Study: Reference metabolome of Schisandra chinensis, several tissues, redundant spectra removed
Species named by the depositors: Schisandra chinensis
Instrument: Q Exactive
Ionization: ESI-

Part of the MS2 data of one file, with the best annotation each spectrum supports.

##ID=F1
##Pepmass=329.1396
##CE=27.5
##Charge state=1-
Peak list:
  121.0296;106 <C7H5O2->
  149.0245;999 <C8H5O3- (loss of C11H16O2)>
  164.0480;152 <C9H8O3-•>
  167.0715;62 <C9H11O3- (loss of C10H10O2)>
  314.1162;271 <C18H18O5-•>
  329.1394;345 <precursor>
Annotation: Ion formula C19H21O5-; adduct and structure open. Confidence 1.00.

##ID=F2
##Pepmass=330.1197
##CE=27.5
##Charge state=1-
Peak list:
  59.0138;145 <C2H3O2->
  71.0138;90 <C3H3O2->
  87.0088;176 <C3H3O3->
  122.0613;407 <C7H8NO->
  133.0508;64 <C5H9O4- (loss of C9H11NO4)>
  136.0769;174 <C8H10NO- (loss of C6H10O7)>
  150.0562;999 <C8H8NO2- (loss of C6H12O6)>
  152.0718;68 <C8H10NO2- (loss of C6H10O6)>
  169.0143;52 <C7H5O5- (loss of C7H15NO3)>
  176.0718;87 <C10H10NO2- (loss of C4H10O6)>
  187.0100;56
  188.0089;56
  312.1092;470 <C14H18NO7- (loss of H2O)>
  330.1196;232 <precursor>
Annotation: Likely formula C14H21NO8 ([M-H]-, ion C14H20NO8-). Class: Pyridines and derivatives. Confidence 0.97.
Ranked candidates for C14H21NO8 [M-H]-: Pyridoxine + O-Hex, Cc1ncc(COC2OC(CO)C(O)C(O)C2O)c(CO)c1O, p=0.26 | Cc1ncc(COC2(CO)OC(CO)C(O)C2O)c(CO)c1O, p=0.12 | Cc1ncc(COCC2OC(O)C(O)C(O)C2O)c(CO)c1O, p=0.07 | none of these, p=0.55

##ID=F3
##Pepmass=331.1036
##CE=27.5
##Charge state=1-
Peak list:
  59.0137;74 <C2H3O2->
  71.0138;176 <C3H3O2->
  73.0296;69 <C3H5O2->
  101.0246;84 <C4H5O3->
  109.0295;70 <C6H5O2->
  111.0091;118 <C5H3O3->
  113.0243;78 <C5H5O3->
  125.0247;65 <C6H5O3->
  139.0039;999
  153.0201;83 <C7H5O4- (loss of C7H14O5)>
  154.0274;980 <C7H6O4-•>
  161.0457;63 <C6H9O5- (loss of C8H10O4)>
  169.0507;907 <C8H9O4- (loss of C6H10O5)>
  271.0129;63
Annotation: Ion formula C14H19O9-; adduct and structure open. Class: Organooxygen compounds. Confidence 1.00.

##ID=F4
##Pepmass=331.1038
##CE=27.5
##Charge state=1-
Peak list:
  124.0167;78
  125.0246;261 <C6H5O3->
  139.0402;670 <C7H7O3- (loss of C7H12O6)>
  149.9960;118
  168.0065;253 <C7H4O5-•>
  169.0147;51 <C7H5O5- (loss of C7H14O4)>
  169.0507;999 <C8H9O4- (loss of C6H10O5)>
  331.1042;179 <precursor>
Annotation: Ion formula C14H19O9-; adduct and structure open. Confidence 1.00.

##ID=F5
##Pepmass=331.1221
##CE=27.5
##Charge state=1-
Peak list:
  59.0138;58 <C2H3O2->
  71.0139;51 <C3H3O2->
  79.9575;397
  87.0451;82 <C4H7O2->
  96.9601;71 <HO4S->
  98.9562;29
  135.0818;140 <C9H11O- (loss of C6H12O5S)>
  163.1131;54 <C11H15O- (loss of C4H8O5S)>
  229.0506;54
  233.1550;33 <C15H21O2- (loss of H2O4S)>
  235.1349;47 <C14H19O3- (loss of CH4O3S)>
  251.1655;413 <C15H23O3- (loss of SO3)>
  252.1686;35
  331.1226;999 <precursor>
Annotation: Likely formula C15H24O6S ([M-H]-, ion C15H23O6S-). Confidence 0.97.

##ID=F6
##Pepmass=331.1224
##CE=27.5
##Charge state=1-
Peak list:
  79.9574;235
  87.0453;49 <C4H7O2->
  96.9602;313 <HO4S->
  135.0818;79 <C9H11O- (loss of C6H12O5S)>
  147.0820;14 <C10H11O- (loss of C5H12O5S)>
  163.1128;38 <C11H15O- (loss of C4H8O5S)>
  233.1554;27 <C15H21O2- (loss of H2O4S)>
  235.1340;40 <C14H19O3- (loss of CH4O3S)>
  249.1499;17 <C15H21O3- (loss of H2O3S)>
  251.1654;243 <C15H23O3- (loss of SO3)>
  252.1689;19
  287.1342;18
  313.1126;17 <C15H21O5S- (loss of H2O)>
  331.1224;999 <precursor>
Annotation: Likely formula C15H24O6S ([M-H]-, ion C15H23O6S-). Confidence 0.97.

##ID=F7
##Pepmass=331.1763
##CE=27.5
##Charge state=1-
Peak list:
  55.0188;85 <C3H3O->
  59.0138;511 <C2H3O2->
  71.0139;999 <C3H3O2->
  73.0295;320 <C3H5O2->
  83.0139;152 <C4H3O2->
  85.0296;468 <C4H5O2->
  89.0245;153 <C3H5O3->
  95.0140;76 <C5H3O2->
  99.0089;140 <C4H3O3->
  101.0245;735 <C4H5O3->
  113.0246;440 <C5H5O3->
  159.0300;100 <C6H7O5- (loss of C10H20O2)>
  161.0457;525 <C6H9O5- (loss of C10H18O2)>
  331.1761;225 <precursor>
Annotation: Likely formula C16H28O7 ([M-H]-, ion C16H27O7-). Class: Prenol lipids. Confidence 0.98.

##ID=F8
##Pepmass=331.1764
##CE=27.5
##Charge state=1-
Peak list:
  55.0188;88 <C3H3O->
  59.0139;434 <C2H3O2->
  71.0139;999 <C3H3O2->
  73.0295;338 <C3H5O2->
  83.0139;154 <C4H3O2->
  85.0296;479 <C4H5O2->
  89.0245;117 <C3H5O3->
  95.0139;75 <C5H3O2->
  99.0089;157 <C4H3O3->
  101.0245;736 <C4H5O3->
  113.0246;427 <C5H5O3->
  159.0301;120 <C6H7O5- (loss of C10H20O2)>
  161.0457;630 <C6H9O5- (loss of C10H18O2)>
  331.1764;276 <precursor>
Annotation: Likely formula C16H28O7 ([M-H]-, ion C16H27O7-). Class: Prenol lipids. Confidence 0.98.

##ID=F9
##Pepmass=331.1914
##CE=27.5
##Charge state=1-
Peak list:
  57.9754;17
  91.9608;15
  137.0245;27 <C7H5O3- (loss of C13H22O)>
  163.0762;17 <C10H11O2- (loss of C10H16O2)>
  167.0709;19 <C9H11O3- (loss of C11H16O)>
  179.0717;39 <C10H11O3- (loss of C10H16O)>
  191.1440;23 <C13H19O- (loss of C7H8O3)>
  207.0658;21 <C11H11O4- (loss of C9H16)>
  273.1140;32 <C16H17O4- (loss of C4H10)>
  287.2018;29 <C19H27O2- (loss of CO2)>
  288.1371;28 <C17H20O4-•>
  303.1973;83 <C19H27O3- (loss of CO)>
  331.1917;999 <precursor>
Annotation: Ion formula C20H27O4-; adduct and structure open. Confidence 1.00.

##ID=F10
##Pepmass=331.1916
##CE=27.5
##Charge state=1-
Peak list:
  69.0990;72
  270.1631;69 <C18H22O2-•>
  271.1664;17
  285.1868;39 <C19H25O2- (loss of CH2O2)>
  287.2017;22 <C19H27O2- (loss of CO2)>
  298.1576;379 <C19H22O3-•>
  299.1603;38
  313.1823;42 <C20H25O3- (loss of H2O)>
  331.1916;999 <precursor>
Annotation: Ion formula C20H27O4-; adduct and structure open. Class: Prenol lipids. Confidence 1.00.

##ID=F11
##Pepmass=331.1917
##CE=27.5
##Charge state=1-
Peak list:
  105.0346;178 <C7H5O->
  133.0297;999 <C8H5O2- (loss of C12H22O2)>
  177.0194;181 <C9H5O4- (loss of C11H22)>
  316.1679;814 <C19H24O4-•>
  317.1719;69
  331.1918;949 <precursor>
Annotation: Level 3: related to the [M-H]- ion of (4,7,7-trimethyl-3-bicyclo[2.2.1]heptanyl) (E)-3-(4-hydroxy-3-methoxyphenyl)prop-2-enoate, COc1cc(C=CC(=O)OC2CC3CCC2(C)C3(C)C)ccc1O, with +H2 (+2.0157 Da). So [M-H]- of C20H28O4. Most simply two more hydrogens (a reduced form), position undetermined.

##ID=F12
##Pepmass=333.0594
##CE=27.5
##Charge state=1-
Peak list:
  78.9591;999 <O3P->
  96.9697;175 <H2O4P->
  152.9959;693 <C3H6O5P- (loss of C6H12O6)>
  171.0065;77 <C3H8O6P- (loss of C6H10O5)>
  241.0120;326 <C6H10O8P- (loss of C3H8O3)>
  333.0592;761 <precursor>
Annotation: Likely formula C9H19O11P ([M-H]-, ion C9H18O11P-). Class: Glycerophospholipids. Confidence 0.98.
Ranked candidates for C9H19O11P [M-H]-: Glycerylphosphoinositol, O=P(O)(OCC(O)CO)OC1C(O)C(O)C(O)C(O)C1O, p=0.49 | O=P(O)(OCC(O)CO)OC1OC(CO)C(O)C(O)C1O, p=0.07 | O=P(O)(OC(CO)CO)OC1C(O)C(O)C(O)C(O)C1O (in silico), p=0.03 | none of these, p=0.41

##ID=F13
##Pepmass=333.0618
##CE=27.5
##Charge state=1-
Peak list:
  97.0295;118 <C5H5O2->
  121.0296;109 <C7H5O2->
  137.0245;404 <C7H5O3- (loss of C9H8O5)>
  165.0194;999 <C8H5O4- (loss of C8H8O4)>
  197.0456;347 <C9H9O5- (loss of C7H4O3)>
  301.0351;50 <C15H9O7- (loss of CH4O)>
Annotation: Likely formula C16H14O8 ([M-H]-, ion C16H13O8-). Confidence 1.00.
Ranked candidates for C16H14O8 [M-H]-: jaboticabin, COC(=O)Cc1c(O)cc(O)cc1OC(=O)c1ccc(O)c(O)c1, p=0.41 | none of these, p=0.59

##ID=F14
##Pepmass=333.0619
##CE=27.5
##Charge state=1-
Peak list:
  59.0138;55 <C2H3O2->
  71.0139;65 <C3H3O2->
  71.0502;114 <C4H7O->
  95.0503;179 <C6H7O->
  96.9600;68
  97.0295;343 <C5H5O2->
  101.0244;45 <C4H5O3->
  121.0296;47 <C7H5O2->
  123.0455;95 <C7H7O2->
  137.0247;142 <C7H5O3- (loss of C9H8O5)>
  139.0402;876 <C7H7O3- (loss of C9H6O5)>
  165.0195;525 <C8H5O4- (loss of C8H8O4)>
  167.0351;170 <C8H7O4- (loss of C8H6O4)>
  183.0300;999 <C8H7O5- (loss of C8H6O3)>
Annotation: Likely formula C16H14O8 ([M-H]-, ion C16H13O8-). Class: Depsides and depsidones. Confidence 0.97.

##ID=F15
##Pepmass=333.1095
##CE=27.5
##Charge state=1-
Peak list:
  94.0662;41 <C6H8N->
  106.0664;152 <C7H8N->
  120.0457;66 <C7H6NO->
  122.0613;166 <C7H8NO->
  132.0457;91 <C8H6NO->
  138.0562;267 <C7H8NO2- (loss of C9H9NO4)>
  289.1195;999 <C15H17N2O4- (loss of CO2)>
  290.1230;77
  333.1086;67 <precursor>
Annotation: Likely formula C16H18N2O6 ([M-H]-, ion C16H17N2O6-). Confidence 0.98.

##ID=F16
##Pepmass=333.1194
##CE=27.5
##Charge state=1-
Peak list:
  59.0138;999 <C2H3O2->
  71.0139;768 <C3H3O2->
  72.9932;83 <C2HO3->
  73.0294;86 <C3H5O2->
  85.0296;168 <C4H5O2->
  89.0246;702 <C3H5O3->
  101.0245;424 <C4H5O3->
  113.0247;268 <C5H5O3->
  119.0351;332 <C4H7O4->
  127.0769;87 <C7H11O2->
  135.0451;95 <C8H7O2- (loss of C6H14O7)>
  153.0558;323 <C8H9O3- (loss of C6H12O6)>
  171.0662;70 <C8H11O4- (loss of C6H10O5)>
  333.1190;163 <precursor>
Annotation: Likely formula C14H22O9 ([M-H]-, ion C14H21O9-). Confidence 0.99.

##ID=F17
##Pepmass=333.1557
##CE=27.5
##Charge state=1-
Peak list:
  59.0139;489 <C2H3O2->
  137.0973;112 <C9H13O- (loss of C6H12O7)>
  155.1079;999 <C9H15O2- (loss of C6H10O6)>
  156.1116;53
  171.1027;315 <C9H15O3- (loss of C6H10O5)>
  199.0980;193 <C10H15O4- (loss of C5H10O4)>
  217.1082;382 <C10H17O5- (loss of C5H8O3)>
  273.1347;212 <C13H21O6- (loss of C2H4O2)>
  291.1452;866 <C13H23O7- (loss of C2H2O)>
  292.1490;48
  333.1559;293 <precursor>
Annotation: Ion formula C15H25O8-; adduct and structure open. Confidence 1.00.

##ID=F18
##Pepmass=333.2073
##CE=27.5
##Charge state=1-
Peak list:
  109.0295;41 <C6H5O2->
  123.0087;18
  125.0241;33 <C6H5O3->
  137.0247;55 <C7H5O3- (loss of C13H24O)>
  138.0323;80 <C7H6O3-•>
  142.0270;29 <C6H6O4-•>
  166.0276;24 <C8H6O4-•>
  179.0354;112 <C9H7O4- (loss of C11H22)>
  193.0507;50 <C10H9O4- (loss of C10H20)>
  305.2132;63 <C19H29O3- (loss of CO)>
  333.2072;999 <precursor>
Annotation: Likely formula C20H30O4 ([M-H]-, ion C20H29O4-). Class: Organooxygen compounds. Confidence 0.97.
Ranked candidates for C20H30O4 [M-H]-: CCCCC=CCCCCCCCC1=C(O)C(=O)C(C)=C(O)C1=O (in silico), p=0.18 | CCCCC=CCCCCCCCC1=C(O)C(=O)C=C(OC)C1=O, p=0.06 | CCCCCCC=CCCCCCCC1=C(O)C(=O)C=C(O)C1=O, p=0.03 | none of these, p=0.73

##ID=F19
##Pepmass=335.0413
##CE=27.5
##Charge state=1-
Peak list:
  71.0502;93
  95.0503;184
  97.0296;283 <C5H5O2->
  125.0247;71 <C6H5O3->
  139.0402;660 <C7H7O3- (loss of C8H4O6)>
  169.0143;130 <C7H5O5- (loss of C8H6O4)>
  183.0300;999 <C8H7O5- (loss of C7H4O4)>
  184.0327;46
Annotation: Likely formula C15H12O9 ([M-H]-, ion C15H11O9-). Class: Depsides and depsidones. Confidence 1.00.

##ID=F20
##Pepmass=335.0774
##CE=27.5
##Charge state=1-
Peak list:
  59.0139;116 <C2H3O2->
  123.0454;87 <C7H7O2->
  147.0452;146 <C9H7O2- (loss of C7H8O6)>
  165.0559;88 <C9H9O3- (loss of C7H6O5)>
  167.0351;240 <C8H7O4- (loss of C8H8O4)>
  169.0658;116 <C12H9O- (loss of C4H6O7)>
  175.0402;211 <C10H7O3- (loss of C6H8O5)>
  187.0764;101 <C12H11O2- (loss of C4H4O6)>
  197.0608;209 <C13H9O2- (loss of C3H6O6)>
  199.0401;72 <C12H7O3- (loss of C4H8O5)>
  214.0638;207 <C13H10O3-•>
  219.0301;73 <C11H7O5- (loss of C5H8O3)>
  273.0772;153 <C15H13O5- (loss of CH2O3)>
  335.0775;999 <precursor>
Annotation: Ion formula C16H15O8-; adduct and structure open. Confidence 1.00.
